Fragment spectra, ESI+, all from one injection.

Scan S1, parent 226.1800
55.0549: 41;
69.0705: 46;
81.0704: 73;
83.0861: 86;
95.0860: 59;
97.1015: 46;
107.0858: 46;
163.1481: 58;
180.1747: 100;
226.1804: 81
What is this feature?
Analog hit: FA 13:1;O2 | [M+H-H2O]+ | delta -0.9840 | +HN -O. That gives C13H24NO2+. Likely change: O replaced by NH (such as acid to amide). The scaffold is a hypothesis. Eluted at 329 s.
Annotated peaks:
  55.0549: C4H7+
  69.0705: C5H9+
  81.0704: C6H9+
  83.0861: C6H11+
  95.0860: C7H11+
  97.1015: C7H13+
  107.0858: C8H11+
  163.1481: C12H19+ (loss of CH5NO2)
  180.1747: C12H22N+ (loss of CH2O2)
  226.1804: precursor

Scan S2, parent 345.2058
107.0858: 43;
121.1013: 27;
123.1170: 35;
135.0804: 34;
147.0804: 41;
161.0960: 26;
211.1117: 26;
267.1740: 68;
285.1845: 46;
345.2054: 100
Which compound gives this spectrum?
Likely formula C21H28O4 ([M+H]+, ion C21H29O4+). Eluted at 328 s.
Annotated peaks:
  107.0858: C8H11+
  135.0804: C9H11O+
  147.0804: C10H11O+
  161.0960: C11H13O+
  211.1117: C15H15O+
  267.1740: C19H23O+ (loss of C2H6O3)
  285.1845: C19H25O2+ (loss of C2H4O2)
  345.2054: precursor

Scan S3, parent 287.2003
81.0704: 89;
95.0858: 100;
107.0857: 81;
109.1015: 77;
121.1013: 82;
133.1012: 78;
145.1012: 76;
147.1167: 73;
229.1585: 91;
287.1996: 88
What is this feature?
Ion formula C19H27O2+; adduct and structure open. Eluted at 329 s.
Annotated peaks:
  81.0704: C6H9+
  95.0858: C7H11+
  107.0857: C8H11+
  109.1015: C8H13+
  229.1585: C16H21O+ (loss of C3H6O)
  287.1996: precursor

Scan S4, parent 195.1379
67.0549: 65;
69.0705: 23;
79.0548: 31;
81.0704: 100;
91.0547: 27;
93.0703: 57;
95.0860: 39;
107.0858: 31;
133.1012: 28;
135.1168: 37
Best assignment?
Ion formula C12H19O2+; adduct and structure open. Eluted at 332 s.
Annotated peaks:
  67.0549: C5H7+
  69.0705: C5H9+
  79.0548: C6H7+
  81.0704: C6H9+
  91.0547: C7H7+
  93.0703: C7H9+
  95.0860: C7H11+
  107.0858: C8H11+ (loss of C4H8O2)

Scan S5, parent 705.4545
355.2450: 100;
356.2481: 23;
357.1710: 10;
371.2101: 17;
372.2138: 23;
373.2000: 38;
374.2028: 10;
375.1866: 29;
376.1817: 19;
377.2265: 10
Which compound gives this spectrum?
Unknown. Eluted at 330 s.

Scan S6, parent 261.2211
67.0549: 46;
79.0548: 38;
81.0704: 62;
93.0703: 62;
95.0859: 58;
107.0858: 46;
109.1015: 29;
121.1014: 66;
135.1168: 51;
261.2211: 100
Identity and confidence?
Ion formula C18H29O+; adduct and structure open. Eluted at 328 s.
Annotated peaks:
  67.0549: C5H7+
  79.0548: C6H7+
  81.0704: C6H9+
  93.0703: C7H9+
  95.0859: C7H11+
  107.0858: C8H11+
  109.1015: C8H13+
  261.2211: precursor

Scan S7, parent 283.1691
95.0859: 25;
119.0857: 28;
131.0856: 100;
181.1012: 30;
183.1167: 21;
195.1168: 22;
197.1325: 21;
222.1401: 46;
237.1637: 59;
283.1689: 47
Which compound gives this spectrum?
Ion formula C19H23O2+; adduct and structure open. Eluted at 328 s.
Annotated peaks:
  95.0859: C7H11+
  119.0857: C9H11+
  181.1012: C14H13+
  183.1167: C14H15+
  195.1168: C15H15+ (loss of C4H8O2)
  197.1325: C15H17+ (loss of C4H6O2)
  222.1401: C17H18+•
  237.1637: C18H21+ (loss of CH2O2)
  283.1689: precursor

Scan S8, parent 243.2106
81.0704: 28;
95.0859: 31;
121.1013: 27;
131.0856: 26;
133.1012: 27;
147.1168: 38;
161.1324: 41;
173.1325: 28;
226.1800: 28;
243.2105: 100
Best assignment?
Ion formula C18H27+; adduct and structure open. Eluted at 329 s.
Annotated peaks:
  81.0704: C6H9+
  95.0859: C7H11+
  161.1324: C12H17+ (loss of C6H10)
  243.2105: precursor

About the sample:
Source given for the study: environmental samples
Instrument: Q Exactive HF
Preparation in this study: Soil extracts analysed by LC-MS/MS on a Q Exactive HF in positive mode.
Setting: forest
Material: forest soil
Method: positive mode LC-MS/MS, Q Exactive HF
Dataset: Tuebingen Forest Soil Meta-Metabolome
MassIVE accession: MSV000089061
